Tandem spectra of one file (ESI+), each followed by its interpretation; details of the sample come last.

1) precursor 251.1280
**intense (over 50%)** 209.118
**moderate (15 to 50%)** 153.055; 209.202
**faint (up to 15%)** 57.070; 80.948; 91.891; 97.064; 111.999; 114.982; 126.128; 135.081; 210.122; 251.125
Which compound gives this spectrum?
Composition C14H19O4+; not identified further. RT 4.0 min.
Peak assignments: 209.118 C12H17O3+ (loss of C2H2O) | 153.055 C8H9O3+ (loss of C6H10O) | 135.081 C9H11O+ (loss of C5H8O3) | 97.064 C6H9O+ (loss of C8H10O3) | 57.070 C4H9+ (loss of C10H10O4)
Candidates, with the chance of each: CCCCCc1oc(CCC(=O)O)c(C(=O)O)c1C as [M+H-H2O]+, p=12% | (7-methoxy-2,2-dimethyl-3,4-dihydrochromen-6-yl) acetate, COc1cc2c(cc1OC(C)=O)CCC(C)(C)O2 as [M+H]+, p=10% | not listed, p=78%

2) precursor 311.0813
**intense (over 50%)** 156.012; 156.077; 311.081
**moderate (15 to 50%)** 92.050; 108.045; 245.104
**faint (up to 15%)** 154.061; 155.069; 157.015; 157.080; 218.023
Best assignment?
C12H14N4O4S, seen as [M+H]+. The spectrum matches Sulfadimethoxine, COc1cc(NS(=O)(=O)c2ccc(N)cc2)nc(OC)n1 (MSI level 2). Could also be Sulfadoxine (COc1ncnc(NS(=O)(=O)c2ccc(N)cc2)c1OC). (Benzene and substituted derivatives). RT 3.4 min.
Peak assignments: 311.081 C12H15N4O4S+ (precursor) | 245.104 C12H13N4O2+ (loss of H2O2S) | 218.023 C6H8N3O4S+ (loss of C6H7N) | 156.077 C6H10N3O2+ (loss of C6H5NO2S) | 156.012 C6H6NO2S+ (loss of C6H9N3O2) | 154.061 C6H8N3O2+ (loss of C6H7NO2S) | 108.045 C6H6NO+ | 92.050 C6H6N+

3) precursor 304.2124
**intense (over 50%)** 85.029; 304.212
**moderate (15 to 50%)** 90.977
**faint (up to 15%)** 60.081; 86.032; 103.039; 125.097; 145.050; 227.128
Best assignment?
CAR 8:0;O, C15H29NO5, [M+H]+; acylcarnitine by its class-specific fragments. RT 2.8 min.
Peak assignments: 304.212 C15H30NO5+ (precursor) | 227.128 C12H19O4+ (loss of C3H11NO) | 145.050 C6H9O4+ (loss of C9H21NO) | 125.097 C8H13O+ (loss of C7H17NO4) | 103.039 C4H7O3+ | 85.029 C4H5O2+ | 60.081 C3H10N+

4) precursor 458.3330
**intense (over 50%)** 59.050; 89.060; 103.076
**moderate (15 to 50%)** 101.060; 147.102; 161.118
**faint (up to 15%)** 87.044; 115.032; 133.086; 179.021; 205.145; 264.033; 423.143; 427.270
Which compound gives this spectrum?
C21H48NO9+; most likely C21H44O9 as [M+NH4]+. No structure assigned. Class: Organooxygen compounds. RT 3.3 min.
Peak assignments: 205.145 C10H21O4+ | 161.118 C8H17O3+ | 147.102 C7H15O3+ | 133.086 C6H13O3+ | 103.076 C5H11O2+ | 101.060 C5H9O2+ | 89.060 C4H9O2+ | 87.044 C4H7O2+ | 59.050 C3H7O+
Candidates for C21H44O9 [M+NH4]+, with the chance of each: CCCCOCCOCCOCCOCCOCCOCCOCCOCCOC, p=17% | not listed, p=83%

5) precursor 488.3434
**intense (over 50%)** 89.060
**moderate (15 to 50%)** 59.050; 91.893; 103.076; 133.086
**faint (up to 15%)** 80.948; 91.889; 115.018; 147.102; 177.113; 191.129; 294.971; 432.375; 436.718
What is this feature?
C22H50NO10+; most likely C22H46O10 as [M+NH4]+. No structure assigned. Class: Organooxygen compounds. RT 3.2 min.
Peak assignments: 191.129 C9H19O4+ | 177.113 C8H17O4+ | 147.102 C7H15O3+ | 133.086 C6H13O3+ | 103.076 C5H11O2+ | 89.060 C4H9O2+ | 59.050 C3H7O+
Candidates for C22H46O10 [M+NH4]+, with the chance of each: CCCOCCOCCOCCOCCOCCOCCOCCOCCOCCOC, p=28% | COCCOCCOCCOCCOCCOCCOCCOCCOCCOC(C)C, p=11% | not listed, p=61%

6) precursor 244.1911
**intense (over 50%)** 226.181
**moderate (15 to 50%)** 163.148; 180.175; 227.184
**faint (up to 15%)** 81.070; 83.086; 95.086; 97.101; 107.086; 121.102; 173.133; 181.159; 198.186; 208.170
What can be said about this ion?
C13H26NO3+; most likely C13H25NO3 as [M+H]+. No structure assigned. Class: Fatty Acyls. RT 3.8 min.
Peak assignments: 226.181 C13H24NO2+ (loss of H2O) | 208.170 C13H22NO+ (loss of 2 H2O) | 198.186 C12H24NO+ (loss of CH2O2) | 181.159 C12H21O+ (loss of CH5NO2) | 180.175 C12H22N+ (loss of CH2O2 + H2O) | 173.133 C13H17+ (loss of H9NO3) | 163.148 C12H19+ (loss of CH7NO3) | 121.102 C9H13+ (loss of C4H13NO3) | 107.086 C8H11+ (loss of C5H15NO3) | 97.101 C7H13+ (loss of C6H13NO3) | 95.086 C7H11+ (loss of C6H15NO3) | 83.086 C6H11+ (loss of C7H15NO3) | 81.070 C6H9+ (loss of C7H17NO3)
Candidates for C13H25NO3 [M+H]+, with the chance of each: 13-amino-13-oxotridecanoic acid, NC(=O)CCCCCCCCCCCC(=O)O (in silico), p=21% | not listed, p=79%

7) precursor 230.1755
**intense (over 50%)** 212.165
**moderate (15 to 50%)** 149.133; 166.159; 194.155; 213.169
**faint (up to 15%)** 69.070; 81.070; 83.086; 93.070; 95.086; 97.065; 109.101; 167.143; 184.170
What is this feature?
C12H24NO3+; most likely C12H23NO3 as [M+H]+. No structure assigned. Class: Fatty Acyls. RT 3.5 min.
Peak assignments: 212.165 C12H22NO2+ (loss of H2O) | 194.155 C12H20NO+ (loss of 2 H2O) | 184.170 C11H22NO+ (loss of CH2O2) | 167.143 C11H19O+ (loss of CH5NO2) | 166.159 C11H20N+ (loss of CH2O2 + H2O) | 149.133 C11H17+ (loss of CH7NO3) | 109.101 C8H13+ (loss of C4H11NO3) | 97.065 C6H9O+ (loss of C6H15NO2) | 95.086 C7H11+ (loss of C5H13NO3) | 93.070 C7H9+ (loss of C5H15NO3) | 83.086 C6H11+ (loss of C6H13NO3) | 81.070 C6H9+ (loss of C6H15NO3) | 69.070 C5H9+ (loss of C7H15NO3)
Candidates for C12H23NO3 [M+H]+, with the chance of each: 12-amino-12-oxododecanoic acid, NC(=O)CCCCCCCCCCC(=O)O (in silico), p=21% | not listed, p=79%

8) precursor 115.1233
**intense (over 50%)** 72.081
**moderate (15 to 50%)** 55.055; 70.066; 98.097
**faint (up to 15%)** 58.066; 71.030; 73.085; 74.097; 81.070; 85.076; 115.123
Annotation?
C6H15N2+; most likely C6H14N2 as [M+H]+. No structure assigned. RT 3.0 min.
Peak assignments: 115.123 C6H15N2+ (precursor) | 98.097 C6H12N+ (loss of NH3) | 85.076 C4H9N2+ (loss of C2H6) | 74.097 C4H12N+ (loss of C2H3N) | 72.081 C4H10N+ (loss of C2H5N) | 70.066 C4H8N+ (loss of C2H7N) | 58.066 C3H8N+ (loss of C3H7N) | 55.055 C4H7+ (loss of C2H8N2)
Candidates for C6H14N2 [M+H]+, with the chance of each: 2-(butylideneamino)ethanamine, CCCC=NCCN, p=12% | 2,3-dimethylpiperazine, CC1NCCNC1C, p=3% | not listed, p=85%

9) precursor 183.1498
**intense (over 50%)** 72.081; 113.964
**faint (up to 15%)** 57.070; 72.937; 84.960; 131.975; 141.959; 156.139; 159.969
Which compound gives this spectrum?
C10H19N2O+; most likely C10H18N2O as [M+H]+. No structure assigned. RT 3.3 min.
Peak assignments: 156.139 C9H18NO+ (loss of HCN) | 72.081 C4H10N+ (loss of C6H9NO) | 57.070 C4H9+ (loss of C6H10N2O)

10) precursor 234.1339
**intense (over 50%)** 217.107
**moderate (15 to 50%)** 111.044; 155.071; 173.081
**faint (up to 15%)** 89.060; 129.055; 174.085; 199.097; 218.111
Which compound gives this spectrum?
Composition C10H20NO5+; not identified further. RT 2.7 min.
Peak assignments: 217.107 C10H17O5+ (loss of NH3) | 199.097 C10H15O4+ (loss of H2O + NH3) | 173.081 C8H13O4+ (loss of C2H7NO) | 155.071 C8H11O3+ (loss of C2H9NO2) | 129.055 C6H9O3+ (loss of C4H11NO2) | 111.044 C6H7O2+ (loss of C4H13NO3) | 89.060 C4H9O2+ (loss of C6H11NO3)

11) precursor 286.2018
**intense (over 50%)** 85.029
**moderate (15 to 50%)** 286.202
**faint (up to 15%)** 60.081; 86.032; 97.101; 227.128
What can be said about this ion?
Composition C15H28NO4+; not identified further. Class: Fatty Acyls. RT 3.1 min.
Peak assignments: 286.202 C15H28NO4+ (precursor) | 227.128 C12H19O4+ (loss of C3H9N) | 97.101 C7H13+ (loss of C8H15NO4) | 85.029 C4H5O2+ | 60.081 C3H10N+

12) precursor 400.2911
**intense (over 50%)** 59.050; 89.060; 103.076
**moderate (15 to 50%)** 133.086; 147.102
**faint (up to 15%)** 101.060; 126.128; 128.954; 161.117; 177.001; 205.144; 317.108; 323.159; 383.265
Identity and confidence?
C18H42NO8+; most likely C18H38O8 as [M+NH4]+. No structure assigned. Class: Organooxygen compounds. RT 3.0 min.
Peak assignments: 383.265 C18H39O8+ (loss of NH3) | 205.144 C10H21O4+ (loss of C8H21NO4) | 161.117 C8H17O3+ | 147.102 C7H15O3+ | 133.086 C6H13O3+ | 103.076 C5H11O2+ | 101.060 C5H9O2+ | 89.060 C4H9O2+ | 59.050 C3H7O+

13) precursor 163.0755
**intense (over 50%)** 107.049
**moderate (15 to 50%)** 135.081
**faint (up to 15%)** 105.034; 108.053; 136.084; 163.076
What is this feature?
Composition C10H11O2+; not identified further. RT 3.9 min.
Peak assignments: 163.076 C10H11O2+ (precursor) | 135.081 C9H11O+ (loss of CO) | 107.049 C7H7O+ (loss of C3H4O) | 105.034 C7H5O+ (loss of C3H6O)

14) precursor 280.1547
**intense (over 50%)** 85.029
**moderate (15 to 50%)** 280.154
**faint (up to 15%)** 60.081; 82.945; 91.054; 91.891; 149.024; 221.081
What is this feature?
Composition C15H22NO4+; not identified further. Class: Fatty Acyls. RT 2.3 min.
Peak assignments: 280.154 C15H22NO4+ (precursor) | 221.081 C12H13O4+ (loss of C3H9N) | 149.024 C8H5O3+ (loss of C7H17NO) | 91.054 C7H7+ (loss of C8H15NO4) | 85.029 C4H5O2+ (loss of C11H17NO2) | 60.081 C3H10N+

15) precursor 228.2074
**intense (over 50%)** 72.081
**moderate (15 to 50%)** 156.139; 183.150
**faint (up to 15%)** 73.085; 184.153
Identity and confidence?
Composition C12H26N3O+; not identified further. RT 3.2 min.
Peak assignments: 183.150 C10H19N2O+ (loss of C2H7N) | 156.139 C9H18NO+ (loss of C3H8N2) | 72.081 C4H10N+ (loss of C8H16N2O)

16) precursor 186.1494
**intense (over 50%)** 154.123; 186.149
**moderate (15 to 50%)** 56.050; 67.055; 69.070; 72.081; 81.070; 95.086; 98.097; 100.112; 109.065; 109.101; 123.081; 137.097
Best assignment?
C10H20NO2+; most likely C10H19NO2 as [M+H]+. No structure assigned. RT 3.1 min.
Peak assignments: 186.149 C10H20NO2+ (precursor) | 154.123 C9H16NO+ (loss of CH4O) | 137.097 C9H13O+ (loss of CH7NO) | 123.081 C8H11O+ (loss of C2H9NO) | 109.101 C8H13+ (loss of C2H7NO2) | 109.065 C7H9O+ (loss of C3H11NO) | 100.112 C6H14N+ (loss of C4H6O2) | 98.097 C6H12N+ (loss of C4H8O2) | 95.086 C7H11+ (loss of C3H9NO2) | 81.070 C6H9+ (loss of C4H11NO2) | 72.081 C4H10N+ (loss of C6H10O2) | 69.070 C5H9+ (loss of C5H11NO2) | 67.055 C5H7+ (loss of C5H13NO2) | 56.050 C3H6N+ (loss of C7H14O2)
Candidates for C10H19NO2 [M+H]+, with the chance of each: methyl 2-[1-(aminomethyl)cyclohexyl]acetate, COC(=O)CC1(CN)CCCCC1, p=23% | not listed, p=77%

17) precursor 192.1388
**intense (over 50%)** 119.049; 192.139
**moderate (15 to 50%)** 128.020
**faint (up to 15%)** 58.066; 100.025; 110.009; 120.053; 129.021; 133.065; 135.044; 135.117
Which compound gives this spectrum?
Composition C12H18NO+; not identified further. Class: Benzene and substituted derivatives. RT 4.1 min.
Peak assignments: 192.139 C12H18NO+ (precursor) | 135.117 C10H15+ (loss of C2H3NO) | 133.065 C9H9O+ (loss of C3H9N) | 119.049 C8H7O+ (loss of C4H11N) | 58.066 C3H8N+ (loss of C9H10O)

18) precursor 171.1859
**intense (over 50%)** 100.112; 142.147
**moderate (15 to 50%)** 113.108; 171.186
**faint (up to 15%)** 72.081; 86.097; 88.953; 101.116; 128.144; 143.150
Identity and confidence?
C10H23N2+; most likely C10H22N2 as [M+H]+. No structure assigned. RT 3.9 min.
Peak assignments: 171.186 C10H23N2+ (precursor) | 128.144 C8H18N+ (loss of C2H5N) | 113.108 C6H13N2+ (loss of C4H10) | 100.112 C6H14N+ (loss of C4H9N) | 86.097 C5H12N+ (loss of C5H11N) | 72.081 C4H10N+ (loss of C6H13N)
Candidates for C10H22N2 [M+H]+, with the chance of each: N,N,N',N'-tetraethylethene-1,2-diamine, CCN(C=CN(CC)CC)CC, p=17% | not listed, p=83%

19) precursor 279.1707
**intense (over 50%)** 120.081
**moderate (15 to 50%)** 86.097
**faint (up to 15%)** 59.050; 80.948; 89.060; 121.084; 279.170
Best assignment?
C15H23N2O3+; most likely C15H22N2O3 as [M+H]+. No structure assigned. Class: Carboxylic acids and derivatives. RT 2.6 min.
Peak assignments: 279.170 C15H23N2O3+ (precursor) | 120.081 C8H10N+ (loss of C7H13NO3) | 86.097 C5H12N+ (loss of C10H11NO3) | 59.050 C3H7O+

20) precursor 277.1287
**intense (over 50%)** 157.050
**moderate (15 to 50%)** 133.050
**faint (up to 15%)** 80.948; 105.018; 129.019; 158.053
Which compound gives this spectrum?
Triethyl citrate, C12H20O7, [M+H]+, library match (level 2). SMILES CCOC(=O)CC(O)(CC(=O)OCC)C(=O)OCC. Class: Carboxylic acids and derivatives. RT 3.6 min.
Peak assignments: 157.050 C7H9O4+ (loss of C5H12O3) | 133.050 C5H9O4+ (loss of C7H12O3) | 129.019 C5H5O4+ (loss of C7H16O3) | 105.018 C3H5O4+ (loss of C9H16O3)

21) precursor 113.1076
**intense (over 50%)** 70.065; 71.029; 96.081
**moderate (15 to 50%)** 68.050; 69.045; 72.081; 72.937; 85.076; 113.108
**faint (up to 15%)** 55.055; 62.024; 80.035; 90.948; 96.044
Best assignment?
Composition C6H13N2+; not identified further. RT 2.8 min.
Peak assignments: 113.108 C6H13N2+ (precursor) | 96.081 C6H10N+ (loss of NH3) | 85.076 C4H9N2+ (loss of C2H4) | 72.081 C4H10N+ (loss of C2H3N) | 70.065 C4H8N+ (loss of C2H5N) | 69.045 C3H5N2+ (loss of C3H8) | 68.050 C4H6N+ (loss of C2H7N) | 55.055 C4H7+ (loss of C2H6N2)

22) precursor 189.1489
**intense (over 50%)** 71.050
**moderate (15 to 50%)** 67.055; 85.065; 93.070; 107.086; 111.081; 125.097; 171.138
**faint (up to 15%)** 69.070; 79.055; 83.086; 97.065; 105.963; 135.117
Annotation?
C10H21O3+; most likely C10H20O3 as [M+H]+. No structure assigned. RT 2.4 min.
Peak assignments: 171.138 C10H19O2+ (loss of H2O) | 135.117 C10H15+ (loss of 3 H2O) | 125.097 C8H13O+ (loss of C2H8O2) | 111.081 C7H11O+ (loss of C3H10O2) | 107.086 C8H11+ (loss of C2H10O3) | 97.065 C6H9O+ (loss of C4H12O2) | 93.070 C7H9+ (loss of C3H12O3) | 85.065 C5H9O+ (loss of C5H12O2) | 83.086 C6H11+ (loss of C4H10O3) | 79.055 C6H7+ (loss of C4H14O3) | 71.050 C4H7O+ (loss of C6H14O2) | 69.070 C5H9+ (loss of C5H12O3) | 67.055 C5H7+ (loss of C5H14O3)
Candidates for C10H20O3 [M+H]+, with the chance of each: 10-Hydroxydecanoic acid, O=C(O)CCCCCCCCCO, p=6% | 2,6-Dimethyl-7-octene-2,3,6-triol, C=CC(C)(O)CCC(O)C(C)(C)O, p=4% | not listed, p=90%

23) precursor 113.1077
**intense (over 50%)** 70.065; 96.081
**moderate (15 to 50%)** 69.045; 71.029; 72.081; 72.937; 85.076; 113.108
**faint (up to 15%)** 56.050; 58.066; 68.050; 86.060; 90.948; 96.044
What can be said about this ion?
Composition C6H13N2+; not identified further. RT 3.6 min.
Peak assignments: 113.108 C6H13N2+ (precursor) | 96.081 C6H10N+ (loss of NH3) | 85.076 C4H9N2+ (loss of C2H4) | 72.081 C4H10N+ (loss of C2H3N) | 70.065 C4H8N+ (loss of C2H5N) | 69.045 C3H5N2+ (loss of C3H8) | 68.050 C4H6N+ (loss of C2H7N) | 58.066 C3H8N+ (loss of C3H5N) | 56.050 C3H6N+ (loss of C3H7N)

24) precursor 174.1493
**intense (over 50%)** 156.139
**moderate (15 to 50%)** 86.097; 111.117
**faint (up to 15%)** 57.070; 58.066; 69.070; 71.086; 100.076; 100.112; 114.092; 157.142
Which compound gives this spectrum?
C9H20NO2+; most likely C9H19NO2 as [M+H]+. No structure assigned. RT 2.4 min.
Peak assignments: 156.139 C9H18NO+ (loss of H2O) | 114.092 C6H12NO+ (loss of C3H8O) | 111.117 C8H15+ (loss of CH5NO2) | 100.112 C6H14N+ (loss of C3H6O2) | 100.076 C5H10NO+ (loss of C4H10O) | 86.097 C5H12N+ (loss of C4H8O2) | 71.086 C5H11+ (loss of C4H9NO2) | 69.070 C5H9+ (loss of C4H11NO2) | 58.066 C3H8N+ (loss of C6H12O2) | 57.070 C4H9+ (loss of C5H11NO2)

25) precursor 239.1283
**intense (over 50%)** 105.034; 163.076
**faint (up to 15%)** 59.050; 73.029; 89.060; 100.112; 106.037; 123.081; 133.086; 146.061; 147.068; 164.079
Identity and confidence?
C13H19O4+; most likely C13H18O4 as [M+H]+. No structure assigned. RT 3.8 min.
Peak assignments: 163.076 C10H11O2+ (loss of C3H8O2) | 133.086 C6H13O3+ (loss of C7H6O) | 123.081 C8H11O+ (loss of C5H8O3) | 105.034 C7H5O+ (loss of C6H14O3) | 89.060 C4H9O2+ (loss of C9H10O2) | 73.029 C3H5O2+ (loss of C10H14O2) | 59.050 C3H7O+ (loss of C10H12O3)
Candidates for C13H18O4 [M+H]+, with the chance of each: 2-[2-(2-methoxyethoxy)ethoxy]-1-phenylethanone, COCCOCCOCC(=O)c1ccccc1, p=14% | 1-(2-hydroxypropoxy)propan-2-yl benzoate, CC(O)COCC(C)OC(=O)c1ccccc1, p=9% | not listed, p=77%

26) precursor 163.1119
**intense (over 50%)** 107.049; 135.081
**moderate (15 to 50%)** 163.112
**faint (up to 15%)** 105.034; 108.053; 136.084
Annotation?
Composition C11H15O+; not identified further. RT 3.9 min.
Peak assignments: 163.112 C11H15O+ (precursor) | 135.081 C9H11O+ (loss of C2H4) | 107.049 C7H7O+ (loss of C4H8) | 105.034 C7H5O+ (loss of C4H10)
Candidates for C11H16O2 [M+H-H2O]+, with the chance of each: 1-(4-ethoxyphenyl)propan-1-ol, CCOc1ccc(C(O)CC)cc1, p=18% | not listed, p=82%

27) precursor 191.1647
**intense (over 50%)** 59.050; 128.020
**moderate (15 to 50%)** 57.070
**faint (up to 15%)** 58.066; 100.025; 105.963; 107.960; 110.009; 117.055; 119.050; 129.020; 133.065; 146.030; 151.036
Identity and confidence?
C10H23O3+; most likely C10H22O3 as [M+H]+. No structure assigned. Class: Organooxygen compounds. RT 3.7 min.
Peak assignments: 59.050 C3H7O+ (loss of C7H16O2) | 57.070 C4H9+ (loss of C6H14O3)
Candidates for C10H22O3 [M+H]+, with the chance of each: 1-(1-butoxypropan-2-yloxy)propan-2-ol, CCCCOCC(C)OCC(C)O, p=27% | 2-(2-butoxypropoxy)propan-1-ol, CCCCOC(C)COC(C)CO, p=5% | 3-(3-butoxypropoxy)propan-1-ol, CCCCOCCCOCCCO (in silico), p=3% | 1-(2-butoxypropoxy)propan-2-ol, CCCCOC(C)COCC(C)O, p=3% | not listed, p=62%

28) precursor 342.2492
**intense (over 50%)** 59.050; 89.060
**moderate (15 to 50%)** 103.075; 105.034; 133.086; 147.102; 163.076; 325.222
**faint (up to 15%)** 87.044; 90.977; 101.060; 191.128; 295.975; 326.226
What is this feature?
C15H36NO7+; most likely C15H32O7 as [M+NH4]+. No structure assigned. Class: Organooxygen compounds. RT 2.7 min.
Peak assignments: 325.222 C15H33O7+ (loss of NH3) | 163.076 C10H11O2+ (loss of C5H25NO5) | 147.102 C7H15O3+ (loss of C8H21NO4) | 133.086 C6H13O3+ | 105.034 C7H5O+ | 103.075 C5H11O2+ | 101.060 C5H9O2+ | 89.060 C4H9O2+ | 87.044 C4H7O2+ | 59.050 C3H7O+
Candidates for C15H32O7 [M+NH4]+, with the chance of each: CCOCCOCCOCCOCCOCCOCCOC, p=11% | COCCOCCCOCCOCCOCCOCCOC (in silico), p=8% | OCCCOCCCOCCCOCCOCCOCCO (in silico), p=3% | not listed, p=78%

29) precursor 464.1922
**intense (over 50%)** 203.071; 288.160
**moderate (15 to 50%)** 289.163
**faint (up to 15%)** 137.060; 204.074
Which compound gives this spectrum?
C23H30NO9+; most likely C23H29NO9 as [M+H]+. No structure assigned. Class: Organooxygen compounds. RT 3.4 min.
Peak assignments: 288.160 C17H22NO3+ (loss of C6H8O6) | 203.071 C12H11O3+ | 137.060 C8H9O2+
Candidates for C23H29NO9 [M+H]+, with the chance of each: COc1cc(C=CC=CC(=O)N2CCCCC2)ccc1OC1OC(C(=O)O)C(O)C(O)C1O (in silico), p=21% | COc1ccc(C=CC=CC(=O)N2CCCCC2)cc1OC1OC(C(=O)O)C(O)C(O)C1O (in silico), p=3% | not listed, p=76%

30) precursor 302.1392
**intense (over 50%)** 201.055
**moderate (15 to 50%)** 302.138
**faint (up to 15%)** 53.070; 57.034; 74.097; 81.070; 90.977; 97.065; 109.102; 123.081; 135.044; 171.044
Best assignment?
Best ion formula, uncertain: C17H20NO4+. RT 3.7 min.
Peak assignments: 302.138 C17H20NO4+ (precursor) | 201.055 C12H9O3+ (loss of C5H11NO) | 171.044 C11H7O2+ (loss of C6H13NO2) | 135.044 C8H7O2+ (loss of C9H13NO2) | 123.081 C8H11O+ (loss of C9H9NO3) | 109.102 C8H13+ (loss of C9H7NO4) | 97.065 C6H9O+ | 81.070 C6H9+ | 74.097 C4H12N+ | 57.034 C3H5O+

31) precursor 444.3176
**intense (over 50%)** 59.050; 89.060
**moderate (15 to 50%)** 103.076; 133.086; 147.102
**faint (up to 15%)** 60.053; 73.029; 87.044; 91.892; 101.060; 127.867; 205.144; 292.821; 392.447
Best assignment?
C20H46NO9+; most likely C20H42O9 as [M+NH4]+. No structure assigned. Class: Organooxygen compounds. RT 3.1 min.
Peak assignments: 205.144 C10H21O4+ | 147.102 C7H15O3+ | 133.086 C6H13O3+ | 103.076 C5H11O2+ | 101.060 C5H9O2+ | 89.060 C4H9O2+ | 87.044 C4H7O2+ | 73.029 C3H5O2+ | 59.050 C3H7O+

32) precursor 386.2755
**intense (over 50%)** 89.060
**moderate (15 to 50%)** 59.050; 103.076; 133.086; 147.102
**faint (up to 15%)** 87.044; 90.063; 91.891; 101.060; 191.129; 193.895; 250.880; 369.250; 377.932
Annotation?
C17H40NO8+; most likely C17H36O8 as [M+NH4]+. No structure assigned. Class: Organooxygen compounds. RT 2.8 min.
Peak assignments: 369.250 C17H37O8+ (loss of NH3) | 191.129 C9H19O4+ (loss of C8H21NO4) | 147.102 C7H15O3+ | 133.086 C6H13O3+ | 103.076 C5H11O2+ | 101.060 C5H9O2+ | 89.060 C4H9O2+ | 87.044 C4H7O2+ | 59.050 C3H7O+

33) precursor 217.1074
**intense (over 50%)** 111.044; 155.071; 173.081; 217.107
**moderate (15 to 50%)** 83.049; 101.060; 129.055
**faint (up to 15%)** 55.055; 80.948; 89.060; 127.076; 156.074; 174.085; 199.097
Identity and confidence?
Composition C10H17O5+; not identified further. RT 2.7 min.
Peak assignments: 217.107 C10H17O5+ (precursor) | 199.097 C10H15O4+ (loss of H2O) | 173.081 C8H13O4+ (loss of C2H4O) | 155.071 C8H11O3+ (loss of C2H6O2) | 129.055 C6H9O3+ (loss of C4H8O2) | 127.076 C7H11O2+ (loss of C3H6O3) | 111.044 C6H7O2+ (loss of C4H10O3) | 101.060 C5H9O2+ (loss of C5H8O3) | 89.060 C4H9O2+ (loss of C6H8O3) | 83.049 C5H7O+ (loss of C5H10O4) | 55.055 C4H7+ (loss of C6H10O5)

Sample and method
Organism or sample type: Homo sapiens
Acquired on: Q Exactive
Material: serum
Data set: U19 T1000 Serum Untargeted Metabolomics
